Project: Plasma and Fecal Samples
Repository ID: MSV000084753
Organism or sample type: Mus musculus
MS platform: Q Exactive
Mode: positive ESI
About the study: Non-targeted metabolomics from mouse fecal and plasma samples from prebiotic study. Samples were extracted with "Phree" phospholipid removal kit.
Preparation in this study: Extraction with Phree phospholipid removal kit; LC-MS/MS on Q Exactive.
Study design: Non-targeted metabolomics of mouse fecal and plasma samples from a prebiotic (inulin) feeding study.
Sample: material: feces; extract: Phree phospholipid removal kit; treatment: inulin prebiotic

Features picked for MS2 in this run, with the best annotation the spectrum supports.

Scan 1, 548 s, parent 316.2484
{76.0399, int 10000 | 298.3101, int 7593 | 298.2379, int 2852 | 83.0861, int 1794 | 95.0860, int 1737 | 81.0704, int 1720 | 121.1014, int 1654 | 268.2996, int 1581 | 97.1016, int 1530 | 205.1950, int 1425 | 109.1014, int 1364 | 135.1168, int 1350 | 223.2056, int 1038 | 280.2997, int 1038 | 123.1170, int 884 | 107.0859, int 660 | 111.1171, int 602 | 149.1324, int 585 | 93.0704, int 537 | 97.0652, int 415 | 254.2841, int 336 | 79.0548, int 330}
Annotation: Composition C17H34NO4+; not identified further. Likely class: Carboxylic acids and derivatives.
Peak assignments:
  76.0399 C2H6NO2+
  81.0704 C6H9+
  83.0861 C6H11+
  93.0704 C7H9+
  95.0860 C7H11+
  97.0652 C6H9O+
  97.1016 C7H13+
  107.0859 C8H11+
  109.1014 C8H13+
  111.1171 C8H15+
  121.1014 C9H13+
  123.1170 C9H15+
  135.1168 C10H15+
  149.1324 C11H17+
  205.1950 C15H25+
  223.2056 C15H27O+ (C2H7NO3 lost)
  298.2379 C17H32NO3+ (H2O lost)

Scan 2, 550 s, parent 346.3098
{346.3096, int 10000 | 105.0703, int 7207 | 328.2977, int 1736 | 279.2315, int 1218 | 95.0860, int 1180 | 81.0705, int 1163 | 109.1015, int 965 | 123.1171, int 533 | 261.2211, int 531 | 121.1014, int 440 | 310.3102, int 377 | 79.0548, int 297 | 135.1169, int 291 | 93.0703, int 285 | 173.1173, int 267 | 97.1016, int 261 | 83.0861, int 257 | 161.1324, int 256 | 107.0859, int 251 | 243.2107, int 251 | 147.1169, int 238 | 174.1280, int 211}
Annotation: Composition C23H40NO+; not identified further.
Peak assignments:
  79.0548 C6H7+
  81.0705 C6H9+
  95.0860 C7H11+
  105.0703 C8H9+
  109.1015 C8H13+
  121.1014 C9H13+
  123.1171 C9H15+
  135.1169 C10H15+
  261.2211 C18H29O+ (C5H11N lost)
  346.3096 precursor

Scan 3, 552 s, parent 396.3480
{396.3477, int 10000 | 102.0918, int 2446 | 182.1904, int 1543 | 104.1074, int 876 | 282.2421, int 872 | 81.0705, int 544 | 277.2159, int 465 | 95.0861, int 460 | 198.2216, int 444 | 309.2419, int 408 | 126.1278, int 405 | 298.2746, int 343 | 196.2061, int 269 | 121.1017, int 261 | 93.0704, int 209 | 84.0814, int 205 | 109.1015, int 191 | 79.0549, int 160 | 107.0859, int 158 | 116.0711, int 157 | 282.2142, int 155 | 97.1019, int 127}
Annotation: Composition C24H46NO3+; not identified further.
Peak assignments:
  79.0549 C6H7+
  81.0705 C6H9+
  84.0814 C5H10N+
  93.0704 C7H9+
  95.0861 C7H11+
  97.1019 C7H13+
  102.0918 C5H12NO+
  104.1074 C5H14NO+
  107.0859 C8H11+
  109.1015 C8H13+
  116.0711 C5H10NO2+
  121.1017 C9H13+
  126.1278 C8H16N+
  182.1904 C12H24N+
  196.2061 C13H26N+
  198.2216 C13H28N+
  282.2421 C17H32NO2+
  298.2746 C18H36NO2+ (C6H10O lost)
  309.2419 C19H33O3+ (C5H13N lost)
  396.3477 precursor

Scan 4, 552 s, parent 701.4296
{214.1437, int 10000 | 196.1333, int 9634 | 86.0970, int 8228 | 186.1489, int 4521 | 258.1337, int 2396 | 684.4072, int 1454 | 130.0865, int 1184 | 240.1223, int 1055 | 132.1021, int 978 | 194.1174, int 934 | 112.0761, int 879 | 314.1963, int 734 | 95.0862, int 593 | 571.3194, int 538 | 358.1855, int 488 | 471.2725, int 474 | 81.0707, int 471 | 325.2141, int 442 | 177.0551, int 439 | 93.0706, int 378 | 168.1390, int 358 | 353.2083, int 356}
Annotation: Likely formula C34H57N3O11 ([M+NH4]+, ion C34H61N4O11+). Likely class: Peptidomimetics.
Candidates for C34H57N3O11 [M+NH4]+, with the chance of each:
  CCC(C(=O)O)C1C(=O)OC(C(C)C)C(=O)N(C)C(C(C)C)C(=O)OC(C(C)C)C(=O)N(C)C(C(C)C)C(=O)OC(C(C)C)C(=O)N1C (in silico) 0.06
  CC(C)C1OC(=O)C(C(C)C)N(C)C(=O)C(C(C)C)OC(=O)C(C(C)CC(=O)O)N(C)C(=O)C(C(C)C)OC(=O)C(C(C)C)N(C)C1=O (in silico) 0.04
  CCC(C(=O)O)C1OC(=O)C(C(C)C)N(C)C(=O)C(C(C)C)OC(=O)C(C(C)C)N(C)C(=O)C(C(C)C)OC(=O)C(C(C)C)N(C)C1=O (in silico) 0.03
  other 0.87
Peak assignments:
  81.0707 C6H9+
  86.0970 C5H12N+
  95.0862 C7H11+
  112.0761 C6H10NO+
  130.0865 C6H12NO2+
  132.1021 C6H14NO2+
  177.0551 C10H9O3+
  186.1489 C10H20NO2+
  194.1174 C11H16NO2+
  196.1333 C11H18NO2+
  214.1437 C11H20NO3+
  240.1223 C10H16N4O3+•
  258.1337 C12H20NO5+
  314.1963 C16H28NO5+
  325.2141 C17H29N2O4+
  471.2725 C23H39N2O8+
  684.4072 C34H58N3O11+ (NH3 lost)

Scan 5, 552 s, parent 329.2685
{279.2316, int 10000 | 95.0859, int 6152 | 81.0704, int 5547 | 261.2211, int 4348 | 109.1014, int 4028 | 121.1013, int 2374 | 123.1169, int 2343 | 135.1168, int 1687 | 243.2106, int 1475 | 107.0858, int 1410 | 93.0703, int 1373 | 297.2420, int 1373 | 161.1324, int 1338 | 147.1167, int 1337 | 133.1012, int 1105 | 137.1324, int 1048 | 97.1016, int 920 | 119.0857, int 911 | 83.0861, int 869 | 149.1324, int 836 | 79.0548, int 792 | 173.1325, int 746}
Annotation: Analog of 8-hydroxy-8-(3-octyloxiran-2-yl)octanoic acid (CCCCCCCCC1OC1C(O)CCCCCCC(=O)O); mass difference +14.0157, +CH2. That gives C19H36O4 ([M+H]+). The scaffold is a hypothesis.
Peak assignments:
  79.0548 C6H7+
  81.0704 C6H9+
  83.0861 C6H11+
  93.0703 C7H9+
  95.0859 C7H11+
  97.1016 C7H13+
  107.0858 C8H11+
  109.1014 C8H13+
  119.0857 C9H11+
  121.1013 C9H13+
  123.1169 C9H15+
  133.1012 C10H13+
  135.1168 C10H15+
  137.1324 C10H17+
  147.1167 C11H15+
  149.1324 C11H17+
  161.1324 C12H17+
  173.1325 C13H17+
  243.2106 C18H27+ (CH10O4 lost)
  261.2211 C18H29O+ (CH8O3 lost)
  279.2316 C18H31O2+ (CH6O2 lost)

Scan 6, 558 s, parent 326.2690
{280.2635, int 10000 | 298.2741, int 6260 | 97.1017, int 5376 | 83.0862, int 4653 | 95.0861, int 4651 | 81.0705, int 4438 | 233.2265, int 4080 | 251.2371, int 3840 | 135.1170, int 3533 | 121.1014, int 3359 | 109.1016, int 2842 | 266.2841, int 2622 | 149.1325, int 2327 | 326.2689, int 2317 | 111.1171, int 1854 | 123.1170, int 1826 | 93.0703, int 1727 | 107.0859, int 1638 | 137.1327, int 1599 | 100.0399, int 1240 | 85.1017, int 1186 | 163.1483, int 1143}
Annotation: Composition C19H36NO3+; not identified further. Likely class: Carboxylic acids and derivatives.
Peak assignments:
  81.0705 C6H9+
  83.0862 C6H11+
  85.1017 C6H13+
  93.0703 C7H9+
  95.0861 C7H11+
  97.1017 C7H13+
  100.0399 C4H6NO2+
  107.0859 C8H11+
  109.1016 C8H13+
  111.1171 C8H15+
  121.1014 C9H13+
  123.1170 C9H15+
  135.1170 C10H15+
  137.1327 C10H17+
  149.1325 C11H17+
  163.1483 C12H19+
  233.2265 C17H29+ (C2H7NO3 lost)
  251.2371 C17H31O+ (C2H5NO2 lost)
  280.2635 C18H34NO+ (CH2O2 lost)
  298.2741 C18H36NO2+ (CO lost)
  326.2689 precursor

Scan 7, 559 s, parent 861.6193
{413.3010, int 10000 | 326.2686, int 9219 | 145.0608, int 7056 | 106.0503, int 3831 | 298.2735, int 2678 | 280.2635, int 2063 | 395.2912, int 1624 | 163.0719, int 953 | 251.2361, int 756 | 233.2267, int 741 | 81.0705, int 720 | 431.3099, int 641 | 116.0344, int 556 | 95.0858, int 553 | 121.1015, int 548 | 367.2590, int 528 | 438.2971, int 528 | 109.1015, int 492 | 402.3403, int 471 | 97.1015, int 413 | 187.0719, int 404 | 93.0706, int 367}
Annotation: Composition C44H85N4O12+; not identified further. Likely class: Carboxylic acids and derivatives.
Peak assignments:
  81.0705 C6H9+
  95.0858 C7H11+
  97.1015 C7H13+
  106.0503 C3H8NO3+
  109.1015 C8H13+
  116.0344 C4H6NO3+
  121.1015 C9H13+
  145.0608 C5H9N2O3+
  163.0719 C5H11N2O4+
  187.0719 C7H11N2O4+
  233.2267 C17H29+
  280.2635 C18H34NO+
  326.2686 C19H36NO3+
  367.2590 C20H35N2O4+
  395.2912 C22H39N2O4+
  413.3010 C22H41N2O5+
  438.2971 C23H40N3O5+

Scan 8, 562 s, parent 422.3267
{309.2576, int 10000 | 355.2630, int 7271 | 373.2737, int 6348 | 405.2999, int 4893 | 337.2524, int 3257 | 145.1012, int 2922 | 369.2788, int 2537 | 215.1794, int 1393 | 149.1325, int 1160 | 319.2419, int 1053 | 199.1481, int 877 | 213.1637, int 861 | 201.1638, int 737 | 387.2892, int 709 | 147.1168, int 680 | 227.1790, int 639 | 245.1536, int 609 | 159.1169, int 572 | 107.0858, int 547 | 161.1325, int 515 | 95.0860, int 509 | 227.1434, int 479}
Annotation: Composition C25H44NO4+; not identified further. Likely class: Steroids and steroid derivatives.
Peak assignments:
  95.0860 C7H11+
  107.0858 C8H11+
  145.1012 C11H13+
  147.1168 C11H15+
  149.1325 C11H17+
  159.1169 C12H15+
  161.1325 C12H17+
  199.1481 C15H19+
  201.1638 C15H21+
  213.1637 C16H21+
  215.1794 C16H23+
  227.1434 C16H19O+
  227.1790 C17H23+
  309.2576 C23H33+
  319.2419 C24H31+
  337.2524 C24H33O+ (CH11NO3 lost)
  355.2630 C24H35O2+ (CH9NO2 lost)
  369.2788 C25H37O2+ (2 H2O + NH3 lost)
  373.2737 C24H37O3+ (CH7NO lost)
  387.2892 C25H39O3+ (H2O + NH3 lost)
  405.2999 C25H41O4+ (NH3 lost)

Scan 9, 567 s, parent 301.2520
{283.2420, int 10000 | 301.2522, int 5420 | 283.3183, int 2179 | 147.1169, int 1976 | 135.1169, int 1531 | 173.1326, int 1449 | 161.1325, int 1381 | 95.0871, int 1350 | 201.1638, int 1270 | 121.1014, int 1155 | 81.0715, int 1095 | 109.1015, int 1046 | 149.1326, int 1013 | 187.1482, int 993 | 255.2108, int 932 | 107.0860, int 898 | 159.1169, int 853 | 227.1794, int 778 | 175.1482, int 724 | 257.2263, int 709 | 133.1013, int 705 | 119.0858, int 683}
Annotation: Composition C21H33O+; not identified further. Likely class: Steroids and steroid derivatives.
Peak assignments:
  107.0860 C8H11+
  109.1015 C8H13+
  119.0858 C9H11+
  121.1014 C9H13+
  133.1013 C10H13+
  135.1169 C10H15+
  147.1169 C11H15+
  149.1326 C11H17+
  159.1169 C12H15+
  161.1325 C12H17+
  173.1326 C13H17+
  175.1482 C13H19+
  187.1482 C14H19+
  201.1638 C15H21+
  227.1794 C17H23+ (C4H10O lost)
  255.2108 C19H27+ (C2H6O lost)
  257.2263 C19H29+ (C2H4O lost)
  283.2420 C21H31+ (H2O lost)
  301.2522 precursor

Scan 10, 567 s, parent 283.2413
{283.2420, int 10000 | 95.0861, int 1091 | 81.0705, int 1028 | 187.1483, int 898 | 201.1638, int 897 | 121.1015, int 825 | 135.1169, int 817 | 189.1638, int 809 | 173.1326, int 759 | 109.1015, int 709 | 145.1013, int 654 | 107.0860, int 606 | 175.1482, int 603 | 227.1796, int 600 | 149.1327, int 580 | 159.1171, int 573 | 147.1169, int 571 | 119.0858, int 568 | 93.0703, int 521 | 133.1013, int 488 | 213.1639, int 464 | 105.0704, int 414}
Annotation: Composition C21H31+; not identified further.
Candidates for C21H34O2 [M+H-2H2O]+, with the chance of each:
  C=CC1CCC2C3C(O)CC4CC(O)CCC4(C)C3CCC12C 0.13
  C=CC1CCC2C3CCC4CC(O)CCC4(C)C3CC(O)C12C 0.07
  other 0.80
Peak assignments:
  81.0705 C6H9+
  93.0703 C7H9+
  95.0861 C7H11+
  105.0704 C8H9+
  107.0860 C8H11+
  109.1015 C8H13+
  119.0858 C9H11+
  121.1015 C9H13+
  133.1013 C10H13+
  135.1169 C10H15+
  145.1013 C11H13+
  147.1169 C11H15+
  149.1327 C11H17+
  159.1171 C12H15+
  173.1326 C13H17+
  175.1482 C13H19+
  187.1483 C14H19+ (C7H12 lost)
  189.1638 C14H21+ (C7H10 lost)
  201.1638 C15H21+ (C6H10 lost)
  213.1639 C16H21+ (C5H10 lost)
  227.1796 C17H23+ (C4H8 lost)
  283.2420 precursor

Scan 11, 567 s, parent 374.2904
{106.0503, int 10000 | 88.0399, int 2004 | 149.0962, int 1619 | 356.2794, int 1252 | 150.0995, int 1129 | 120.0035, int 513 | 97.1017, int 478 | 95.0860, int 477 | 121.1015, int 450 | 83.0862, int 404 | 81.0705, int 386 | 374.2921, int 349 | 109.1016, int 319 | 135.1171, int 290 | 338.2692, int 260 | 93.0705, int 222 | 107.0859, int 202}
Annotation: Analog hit: FA 17:1 amide of serine | [M+H]+ | delta +18.0106 | +H2O. That gives C20H40NO5+. Treat the relationship as a lead only.
Peak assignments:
  81.0705 C6H9+
  83.0862 C6H11+
  88.0399 C3H6NO2+
  93.0705 C7H9+
  95.0860 C7H11+
  97.1017 C7H13+
  106.0503 C3H8NO3+
  107.0859 C8H11+
  109.1016 C8H13+
  121.1015 C9H13+
  135.1171 C10H15+
  338.2692 C20H36NO3+ (2 H2O lost)
  356.2794 C20H38NO4+ (H2O lost)
  374.2921 precursor

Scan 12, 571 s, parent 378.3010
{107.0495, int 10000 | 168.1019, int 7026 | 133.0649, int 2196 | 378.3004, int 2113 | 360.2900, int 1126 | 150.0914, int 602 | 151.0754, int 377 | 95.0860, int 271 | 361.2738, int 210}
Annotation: Composition C23H40NO3+; not identified further. Likely class: Benzene and substituted derivatives.
Peak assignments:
  107.0495 C7H7O+
  133.0649 C9H9O+
  150.0914 C9H12NO+
  168.1019 C9H14NO2+
  360.2900 C23H38NO2+ (H2O lost)
  378.3004 precursor

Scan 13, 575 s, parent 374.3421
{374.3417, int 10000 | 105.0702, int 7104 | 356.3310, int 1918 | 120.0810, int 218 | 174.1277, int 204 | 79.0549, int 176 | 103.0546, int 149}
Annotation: Likely formula C25H43NO ([M+H]+, ion C25H44NO+). Likely class: Fatty Acyls.
Peak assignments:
  105.0702 C8H9+
  356.3310 C25H42N+ (H2O lost)
  374.3417 precursor

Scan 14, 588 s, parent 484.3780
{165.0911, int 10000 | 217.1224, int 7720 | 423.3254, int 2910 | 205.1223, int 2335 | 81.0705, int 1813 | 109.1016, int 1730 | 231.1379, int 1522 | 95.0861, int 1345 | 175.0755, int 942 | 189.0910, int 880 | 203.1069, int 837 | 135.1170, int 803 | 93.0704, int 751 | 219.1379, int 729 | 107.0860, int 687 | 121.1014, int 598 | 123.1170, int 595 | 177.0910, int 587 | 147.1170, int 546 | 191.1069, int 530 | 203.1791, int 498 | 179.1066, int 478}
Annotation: Tentative composition C31H50NO3+.
Peak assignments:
  81.0705 C6H9+
  93.0704 C7H9+
  95.0861 C7H11+
  107.0860 C8H11+
  109.1016 C8H13+
  121.1014 C9H13+
  123.1170 C9H15+
  135.1170 C10H15+
  147.1170 C11H15+
  165.0911 C10H13O2+
  175.0755 C11H11O2+
  177.0910 C11H13O2+
  179.1066 C11H15O2+
  189.0910 C12H13O2+
  191.1069 C12H15O2+
  203.1069 C13H15O2+
  203.1791 C15H23+
  205.1223 C13H17O2+
  217.1224 C14H17O2+
  219.1379 C14H19O2+
  231.1379 C15H19O2+
  423.3254 C29H43O2+ (C2H7NO lost)

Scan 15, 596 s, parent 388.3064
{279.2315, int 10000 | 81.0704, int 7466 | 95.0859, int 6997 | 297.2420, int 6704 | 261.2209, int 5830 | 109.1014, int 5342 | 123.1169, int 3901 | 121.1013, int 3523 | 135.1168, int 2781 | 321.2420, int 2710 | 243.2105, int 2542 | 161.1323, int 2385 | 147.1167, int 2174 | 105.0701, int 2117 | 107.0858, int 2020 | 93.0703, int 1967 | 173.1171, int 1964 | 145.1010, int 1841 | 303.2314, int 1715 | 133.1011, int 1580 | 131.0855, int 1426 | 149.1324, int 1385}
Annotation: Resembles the [M+NH4]+ spectrum of MG 18:2 (m/z 372.3108); the precursor differs by +O. That gives C21H38O5 ([M+NH4]+). The link is tentative.
Peak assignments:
  81.0704 C6H9+
  93.0703 C7H9+
  95.0859 C7H11+
  105.0701 C8H9+
  107.0858 C8H11+
  109.1014 C8H13+
  121.1013 C9H13+
  123.1169 C9H15+
  131.0855 C10H11+
  133.1011 C10H13+
  135.1168 C10H15+
  147.1167 C11H15+
  149.1324 C11H17+
  161.1323 C12H17+
  261.2209 C18H29O+
  279.2315 C18H31O2+

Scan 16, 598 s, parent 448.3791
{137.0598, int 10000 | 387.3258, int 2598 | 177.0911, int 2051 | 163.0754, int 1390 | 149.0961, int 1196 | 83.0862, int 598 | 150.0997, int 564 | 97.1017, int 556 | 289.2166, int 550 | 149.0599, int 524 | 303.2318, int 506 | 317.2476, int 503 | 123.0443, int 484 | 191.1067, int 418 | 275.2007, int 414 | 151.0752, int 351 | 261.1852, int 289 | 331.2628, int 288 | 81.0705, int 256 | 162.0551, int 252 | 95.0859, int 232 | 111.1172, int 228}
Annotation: Best formula C28H49NO3 as [M+H]+; not identified further.
Peak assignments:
  83.0862 C6H11+
  97.1017 C7H13+
  123.0443 C7H7O2+
  137.0598 C8H9O2+
  149.0599 C9H9O2+
  149.0961 C10H13O+
  163.0754 C10H11O2+
  177.0911 C11H13O2+
  191.1067 C12H15O2+
  275.2007 C18H27O2+
  289.2166 C19H29O2+
  303.2318 C20H31O2+
  317.2476 C21H33O2+
  387.3258 C26H43O2+ (C2H7NO lost)

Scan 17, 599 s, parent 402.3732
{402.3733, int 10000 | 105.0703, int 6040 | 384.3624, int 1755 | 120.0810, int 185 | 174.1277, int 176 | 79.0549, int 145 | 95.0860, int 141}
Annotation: Likely formula C27H47NO ([M+H]+, ion C27H48NO+). Likely class: Benzene and substituted derivatives.
Peak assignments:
  105.0703 C8H9+
  384.3624 C27H46N+ (H2O lost)
  402.3733 precursor

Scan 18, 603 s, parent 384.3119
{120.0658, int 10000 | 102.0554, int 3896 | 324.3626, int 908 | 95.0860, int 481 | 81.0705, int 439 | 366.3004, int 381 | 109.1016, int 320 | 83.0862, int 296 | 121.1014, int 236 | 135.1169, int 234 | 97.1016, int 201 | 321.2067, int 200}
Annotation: [M+H]+ of FA 18:1 amide of threonine, C22H41NO4; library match, given at the level the spectrum supports. (N-acyl amide).
Peak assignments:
  81.0705 C6H9+
  83.0862 C6H11+
  95.0860 C7H11+
  97.1016 C7H13+
  102.0554 C4H8NO2+
  109.1016 C8H13+
  120.0658 C4H10NO3+
  121.1014 C9H13+
  135.1169 C10H15+
  366.3004 C22H40NO3+ (H2O lost)

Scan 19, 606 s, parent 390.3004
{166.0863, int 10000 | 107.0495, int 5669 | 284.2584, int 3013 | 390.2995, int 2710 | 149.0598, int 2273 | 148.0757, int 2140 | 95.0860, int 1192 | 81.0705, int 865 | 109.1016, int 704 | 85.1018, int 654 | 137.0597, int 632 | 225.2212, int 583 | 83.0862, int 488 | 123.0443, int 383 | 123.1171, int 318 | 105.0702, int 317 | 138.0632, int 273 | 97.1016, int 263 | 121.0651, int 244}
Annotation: Likely formula C24H39NO3 ([M+H]+, ion C24H40NO3+).
Peak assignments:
  81.0705 C6H9+
  83.0862 C6H11+
  85.1018 C6H13+
  95.0860 C7H11+
  107.0495 C7H7O+
  109.1016 C8H13+
  137.0597 C8H9O2+
  148.0757 C9H10NO+
  149.0598 C9H9O2+
  166.0863 C9H12NO2+
  225.2212 C15H29O+
  284.2584 C17H34NO2+
  390.2995 precursor

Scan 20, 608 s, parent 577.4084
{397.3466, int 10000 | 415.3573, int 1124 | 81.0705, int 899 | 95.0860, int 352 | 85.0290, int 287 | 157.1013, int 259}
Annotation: Likely formula C34H56O7 ([M+H]+, ion C34H57O7+). Likely class: Steroids and steroid derivatives.
Candidates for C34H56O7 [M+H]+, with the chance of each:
  CC(C)C(C)CCC(C)C1CCC2C3C(=O)C=C4CC(OC5OC(CO)C(O)C(O)C5O)CCC4(C)C3CCC12C (in silico) 0.11
  CC(C)C(C)CCC(C)C1CCC2C3CC=C4CC(OC5OC(CO)C(O)C(O)C5O)CCC4(C)C3C(=O)CC12C 0.04
  other 0.85
Peak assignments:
  81.0705 C6H9+
  397.3466 C28H45O+
  415.3573 C28H47O2+
